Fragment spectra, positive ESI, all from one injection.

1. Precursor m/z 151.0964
strong (>30%): 89.0601 [C4H9O2+ (loss of C2H6O2)]
medium (5-30%): 67.0549 [C5H7+ (loss of CH8O4)] 79.0548 [C6H7+ (loss of H8O4)] 81.0703 91.0546 95.0493 95.0859 105.0701 109.0648 123.0805
Interpretation: Likely formula C6H14O4 ([M+H]+, ion C6H15O4+). tR 2.1 min.
Possible structures for C6H14O4 [M+H]+ (probability): Triethylene glycol, OCCOCCOCCO, p=62%; not listed, p=38%

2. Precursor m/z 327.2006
strong (>30%): 89.0601 [C4H9O2+] 133.0859
medium (5-30%): 177.1119 183.0110 303.9946 327.1963
weak (<5%): 87.0443 105.0701 [C8H9+] 281.0163 283.1740
Interpretation: Ion formula C14H31O8+; adduct and structure open. Likely class: Organooxygen compounds. Possibly formed in the source. tR 2.2 min.

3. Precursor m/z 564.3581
strong (>30%): 89.0601 [C4H9O2+ from *CCOCCO] 133.0859
medium (5-30%): 87.0444 [C4H7O2+] 177.1119 221.1378 [C10H21O5+ from *CCOCCOCCOCCOCCO] 547.3322 [C24H51O13+ (loss of NH3)]
weak (<5%): 73.0653 [C4H9O+] 131.0703 [C6H11O3+] 175.0964 [C8H15O4+] 283.1747
Interpretation: [M+NH4]+, C24H50O13, C(COCCOCCOCCOCCOCCOCCO)OCCOCCOCCOCCOCCO, dodecaethylene glycol [level 2]. tR 2.2 min.

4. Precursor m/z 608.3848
strong (>30%): 89.0600 [C4H9O2+] 133.0858
medium (5-30%): 87.0444 [C4H7O2+] 177.1119 221.1380 [C10H21O5+] 591.3578
weak (<5%): 73.0653 [C4H9O+] 131.0702 175.0963 283.1742
Interpretation: Tentative: HO-PEG13-OH (C26H54O14, [M+NH4]+), C(COCCO)OCCOCCOCCOCCOCCOCCOCCOCCOCCOCCOCCO, or a close isomer. tR 2.2 min.

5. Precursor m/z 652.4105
strong (>30%): 89.0601 [C4H9O2+] 133.0858
medium (5-30%): 87.0444 [C4H7O2+] 177.1119
weak (<5%): 73.0653 [C4H9O+] 131.0703 [C6H11O3+] 175.0962 [C8H15O4+] 221.1380 [C10H21O5+] 265.1634 635.3829
Interpretation: Tentative: HO-PEG14-OH (C28H58O15, [M+NH4]+), OCCOCCOCCOCCOCCOCCOCCOCCOCCOCCOCCOCCOCCOCCO, or a close isomer. tR 2.2 min.

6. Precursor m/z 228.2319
strong (>30%): 228.2317 [C14H30NO+ (precursor)]
medium (5-30%): 57.0706 [C4H9+ (loss of C10H21NO)] 60.0450 [C2H6NO+ (loss of C12H24)]
weak (<5%): 55.0549 58.0658 [C3H8N+ (loss of C11H22O)] 69.0705 71.0861 [C5H11+ (loss of C9H19NO)] 74.0605 85.1016 [C6H13+ (loss of C8H17NO)] 127.0125
Interpretation: Likely formula C14H29NO ([M+H]+, ion C14H30NO+). tR 2.4 min.
Possible structures for C14H29NO [M+H]+ (probability): N-dodecylacetamide, CCCCCCCCCCCCNC(C)=O, p=31%; not listed, p=69%

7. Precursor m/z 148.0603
strong (>30%): 84.0448 [C4H6NO+ (loss of CH2O2 + H2O)]
medium (5-30%): 64.9279 85.0481 102.0552 [C4H8NO2+ (loss of CH2O2)] 123.9644 124.9681 130.0498 [C5H8NO3+ (loss of H2O)] 131.0535
weak (<5%): 56.0502 [C3H6N+ (loss of C2H4O4)] 148.0599 [C5H10NO4+ (precursor)]
Interpretation: C5H9NO4, seen as [M+H]+. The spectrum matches glutamic acid, O=C(O)CCC(N)C(=O)O (MSI level 2). tR 2.4 min.

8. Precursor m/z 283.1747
strong (>30%): 89.0601 [C4H9O2+ (loss of C8H18O5)] 133.0860
medium (5-30%): 177.0884 177.1118 283.1732 [C12H27O7+ (precursor)]
weak (<5%): 69.0705 71.0861 81.0704 87.0445 [C4H7O2+ (loss of C8H20O5)] 95.0858
Interpretation: [M+H]+ of C12H26O7. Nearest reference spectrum Hexaethylene glycol, OCCOCCOCCOCCOCCOCCO; the fit is partial, so an isomer is as likely. tR 2.5 min.

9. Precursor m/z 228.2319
strong (>30%): 228.2318 [C14H30NO+ (precursor)]
medium (5-30%): 57.0706 [C4H9+ (loss of C10H21NO)] 60.0451 [C2H6NO+ (loss of C12H24)] 67.0548 [C5H7+ (loss of C9H23NO)] 71.0861 [C5H11+ (loss of C9H19NO)] 81.0704 [C6H9+ (loss of C8H21NO)] 95.0859 [C7H11+ (loss of C7H19NO)] 109.1014 [C8H13+ (loss of C6H17NO)]
weak (<5%): 55.0549 [C4H7+ (loss of C10H23NO)] 175.1480
Interpretation: Ion formula C14H30NO+; adduct and structure open. tR 2.5 min.

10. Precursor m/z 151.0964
strong (>30%): 89.0601 [C4H9O2+ (loss of C2H6O2)]
medium (5-30%): 67.0547 [C5H7+ (loss of CH8O4)] 81.0704 93.0701 95.0495 95.0858 105.0699 107.0859 109.1013 123.0804
Interpretation: Likely formula C6H14O4 ([M+H]+, ion C6H15O4+). tR 2.6 min.
Possible structures for C6H14O4 [M+H]+ (probability): Triethylene glycol, OCCOCCOCCO, p=62%; not listed, p=38%

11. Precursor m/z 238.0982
strong (>30%): 125.0152 [C7H6Cl+ chlorobenzyl] 179.0620 [C11H12Cl+ (loss of C2H5NO)] 220.0884 [C13H15ClN+ (loss of H2O)] 238.0988 [C13H17ClNO+ (precursor)]
medium (5-30%): 67.0548 [C5H7+ (loss of C8H10ClNO)] 152.0259 [C8H7ClN+ (loss of C5H10O)] 163.0306 [C10H8Cl+ (loss of C3H9NO)] 189.0464 [C12H10Cl+ (loss of CH7NO)] 207.0568 [C12H12ClO+ (loss of CH5N)]
weak (<5%): 154.0775
Interpretation: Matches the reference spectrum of Ketamine. Formula C13H16ClNO, ion [M+H]+, structure CNC1(c2ccccc2Cl)CCCCC1=O. tR 2.6 min.

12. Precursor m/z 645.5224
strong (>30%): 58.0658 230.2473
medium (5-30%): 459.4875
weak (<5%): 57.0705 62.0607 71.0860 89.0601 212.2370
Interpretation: No annotation. tR 2.6 min.

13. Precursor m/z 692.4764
strong (>30%): 89.0601 [C4H9O2+] 133.0859
medium (5-30%): 58.0659 69.0705 [C5H9+] 85.1016 [C6H13+] 87.0445 [C4H7O2+] 110.0715 173.1536 [C10H21O2+] 177.1119 230.2475 [C14H32NO+]
Interpretation: Likely formula C32H66O14 ([M+NH4]+, ion C32H70NO14+). tR 2.6 min.
Possible structures for C32H66O14 [M+NH4]+ (probability): CCCCCCOCCOCCOCCOCCOCCOCCOCCOCCOCCOCCOCCOCCOCCO (in silico), p=16%; not listed, p=84%

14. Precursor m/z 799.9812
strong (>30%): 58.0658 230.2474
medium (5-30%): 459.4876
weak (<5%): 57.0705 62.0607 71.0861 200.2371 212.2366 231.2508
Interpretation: No confident match or formula. tR 2.6 min.

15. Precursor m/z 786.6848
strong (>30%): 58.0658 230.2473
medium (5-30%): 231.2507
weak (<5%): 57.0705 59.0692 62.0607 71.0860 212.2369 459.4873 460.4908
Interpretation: Not annotated. tR 2.7 min.

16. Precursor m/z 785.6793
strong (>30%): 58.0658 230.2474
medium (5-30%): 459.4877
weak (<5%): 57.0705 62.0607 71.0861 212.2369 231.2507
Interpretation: No annotation. tR 2.7 min.

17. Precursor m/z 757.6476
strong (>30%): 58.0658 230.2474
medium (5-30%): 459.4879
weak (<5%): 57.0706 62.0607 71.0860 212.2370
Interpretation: Not annotated. tR 2.7 min.

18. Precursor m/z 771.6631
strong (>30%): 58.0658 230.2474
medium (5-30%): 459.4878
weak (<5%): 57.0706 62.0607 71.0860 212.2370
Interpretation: No annotation. tR 2.8 min.

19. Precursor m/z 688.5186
strong (>30%): 89.0601 [C4H9O2+] 133.0859
medium (5-30%): 87.0444 [C4H7O2+] 177.1119 221.1380 [C10H21O5+] 503.3055 [C22H47O12+ (loss of C12H27N)]
weak (<5%): 131.0703 [C6H11O3+] 265.1637 [C12H25O6+] 283.1747 [C12H27O7+] 459.2790 [C20H43O11+]
Interpretation: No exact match. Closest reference: Polidocanol, CCCCCCCCCCCCOCCOCCOCCOCCOCCOCCOCCOCCOCCO ([M+NH4]+ 600.4681), shifted by +88.0524 (+C4H8O2). Formula C34H70O12, [M+NH4]+. The link is tentative. tR 2.9 min.

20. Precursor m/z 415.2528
strong (>30%): 89.0601 [C4H9O2+] 133.0858
medium (5-30%): 87.0444 [C4H7O2+] 177.1119
weak (<5%): 73.0290 73.0652 130.0861 131.0703 [C6H11O3+] 221.1381 [C10H21O5+ (loss of C8H18O5)] 415.2538 [C18H39O10+ (precursor)]
Interpretation: Level 3: C18H38O10 | [M+H]+ | Nonaethylene glycol or isomer | OCCOCCOCCOCCOCCOCCOCCOCCOCCO. tR 3.0 min.

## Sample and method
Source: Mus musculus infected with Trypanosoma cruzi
MS platform: q-exactive plus
Material: left ventricle, outer wall
Treatment: Trypanosoma cruzi infection
Health: chronic Chagas disease
Title: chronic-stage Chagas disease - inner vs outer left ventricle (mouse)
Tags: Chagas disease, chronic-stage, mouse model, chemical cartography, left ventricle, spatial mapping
